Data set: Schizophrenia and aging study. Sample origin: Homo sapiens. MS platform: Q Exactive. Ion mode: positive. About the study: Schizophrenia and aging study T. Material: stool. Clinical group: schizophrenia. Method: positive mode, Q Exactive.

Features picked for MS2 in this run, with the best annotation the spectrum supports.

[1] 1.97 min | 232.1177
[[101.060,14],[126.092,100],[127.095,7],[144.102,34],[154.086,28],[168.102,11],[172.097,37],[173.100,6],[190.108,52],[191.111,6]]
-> Likely formula C10H17NO5 ([M+H]+, ion C10H18NO5+). Likely class: Carboxylic acids and derivatives.
Peaks: 190.108 C8H16NO4+; 172.097 C8H14NO3+; 168.102 C9H14NO2+; 154.086 C8H12NO2+; 144.102 C7H14NO2+; 126.092 C7H12NO+; 101.060 C5H9O2+

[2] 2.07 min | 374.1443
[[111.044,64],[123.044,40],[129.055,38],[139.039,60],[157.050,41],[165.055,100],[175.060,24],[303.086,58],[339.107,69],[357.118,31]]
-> Ion formula C16H24NO9+; adduct and structure open. Likely class: Organooxygen compounds.
Peaks: 357.118 C16H21O9+; 339.107 C16H19O8+; 303.086 C16H15O6+; 175.060 C7H11O5+; 165.055 C9H9O3+; 157.050 C7H9O4+; 139.039 C7H7O3+; 129.055 C6H9O3+; 123.044 C7H7O2+; 111.044 C6H7O2+

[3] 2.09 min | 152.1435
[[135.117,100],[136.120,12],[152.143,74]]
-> Ion formula C10H18N+; adduct and structure open. Likely class: Organonitrogen compounds.
Peaks: 152.143 C10H18N+ (precursor); 135.117 C10H15+

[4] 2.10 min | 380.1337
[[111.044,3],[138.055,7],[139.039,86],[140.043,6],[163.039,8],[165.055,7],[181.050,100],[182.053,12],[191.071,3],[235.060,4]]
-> Likely formula C18H18O8 ([M+NH4]+, ion C18H22NO8+).
Peaks: 181.050 C9H9O4+; 165.055 C9H9O3+; 163.039 C9H7O3+; 139.039 C7H7O3+

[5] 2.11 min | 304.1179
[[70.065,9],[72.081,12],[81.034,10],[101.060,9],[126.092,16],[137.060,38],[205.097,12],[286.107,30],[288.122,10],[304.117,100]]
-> Likely formula C16H17NO5 ([M+H]+, ion C16H18NO5+).
Ranked candidates for C16H17NO5 [M+H]+: Talaroenamine E, COc1cc(O)ccc1CN=C1C(=O)C(C)(O)C(=O)C=C1C, p=29%; something else, p=71%
Peaks: 304.117 C16H18NO5+ (precursor); 286.107 C16H16NO4+; 137.060 C8H9O2+; 126.092 C7H12NO+; 101.060 C5H9O2+; 81.034 C5H5O+; 72.081 C4H10N+; 70.065 C4H8N+

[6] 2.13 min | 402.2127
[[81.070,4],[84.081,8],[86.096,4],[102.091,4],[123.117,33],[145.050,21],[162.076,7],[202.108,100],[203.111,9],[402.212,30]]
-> Likely formula C19H31NO8 ([M+H]+, ion C19H32NO8+).
Ranked candidates for C19H31NO8 [M+H]+: CC1(C)CC(OC(=O)CCC(=O)O)CC(C)(C)N1CCOC(=O)CCC(=O)O (in silico), p=22%; something else, p=78%
Peaks: 402.212 C19H32NO8+ (precursor); 202.108 C9H16NO4+; 162.076 C6H12NO4+; 145.050 C6H9O4+; 123.117 C9H15+; 102.091 C5H12NO+; 84.081 C5H10N+; 81.070 C6H9+

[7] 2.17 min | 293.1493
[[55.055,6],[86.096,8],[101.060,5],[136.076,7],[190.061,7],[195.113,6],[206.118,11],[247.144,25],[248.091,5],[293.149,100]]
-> Best ion formula, uncertain: C15H21N2O4+.
Peaks: 293.149 C15H21N2O4+ (precursor); 248.091 C13H14NO4+; 247.144 C14H19N2O2+; 206.118 C12H16NO2+; 195.113 C10H15N2O2+; 136.076 C8H10NO+; 101.060 C5H9O2+; 86.096 C5H12N+; 55.055 C4H7+

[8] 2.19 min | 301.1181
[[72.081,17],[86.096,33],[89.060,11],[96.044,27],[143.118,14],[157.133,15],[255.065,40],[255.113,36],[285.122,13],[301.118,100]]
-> Best ion formula, uncertain: C16H17N2O4+.
Peaks: 301.118 C16H17N2O4+ (precursor); 255.113 C15H15N2O2+; 255.065 C15H11O4+; 96.044 C5H6NO+; 72.081 C4H10N+

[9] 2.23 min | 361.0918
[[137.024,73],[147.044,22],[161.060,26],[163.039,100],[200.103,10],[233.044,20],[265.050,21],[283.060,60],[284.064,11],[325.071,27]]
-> Ion formula C18H17O8+; adduct and structure open.
Peaks: 325.071 C18H13O6+; 283.060 C16H11O5+; 265.050 C16H9O4+; 233.044 C12H9O5+; 163.039 C9H7O3+; 161.060 C10H9O2+; 147.044 C9H7O2+; 137.024 C7H5O3+

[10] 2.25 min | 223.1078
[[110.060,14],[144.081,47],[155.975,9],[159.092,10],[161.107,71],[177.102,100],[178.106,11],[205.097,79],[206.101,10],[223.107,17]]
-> Likely formula C11H14N2O3 ([M+H]+, ion C11H15N2O3+).
Peaks: 223.107 C11H15N2O3+ (precursor); 205.097 C11H13N2O2+; 177.102 C10H13N2O+; 161.107 C10H13N2+; 159.092 C10H11N2+; 144.081 C10H10N+; 110.060 C6H8NO+

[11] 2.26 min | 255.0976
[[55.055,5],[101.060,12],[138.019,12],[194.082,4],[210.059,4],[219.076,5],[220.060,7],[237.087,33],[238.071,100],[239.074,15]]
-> Ion formula C11H15N2O5+; adduct and structure open.
Peaks: 238.071 C11H12NO5+; 237.087 C11H13N2O4+; 220.060 C11H10NO4+; 219.076 C11H11N2O3+; 194.082 C10H12NO3+; 138.019 C6H4NO3+; 101.060 C5H9O2+; 55.055 C4H7+

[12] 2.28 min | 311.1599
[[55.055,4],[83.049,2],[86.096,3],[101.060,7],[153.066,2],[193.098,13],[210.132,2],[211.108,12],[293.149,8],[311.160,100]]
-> Best ion formula, uncertain: C15H23N2O5+.
Ranked candidates for C15H22N2O5 [M+H]+: 5-[[3-(4-carboxybutoxy)-2-pyridinyl]amino]pentanoic acid, O=C(O)CCCCNc1ncccc1OCCCCC(=O)O, p=31%; O=C(O)CCCCN(CCCCC(=O)O)c1ncccc1O (in silico), p=3%; something else, p=66%
Peaks: 311.160 C15H23N2O5+ (precursor); 293.149 C15H21N2O4+; 211.108 C10H15N2O3+; 193.098 C10H13N2O2+; 153.066 C7H9N2O2+; 101.060 C5H9O2+; 86.096 C5H12N+; 83.049 C5H7O+; 55.055 C4H7+
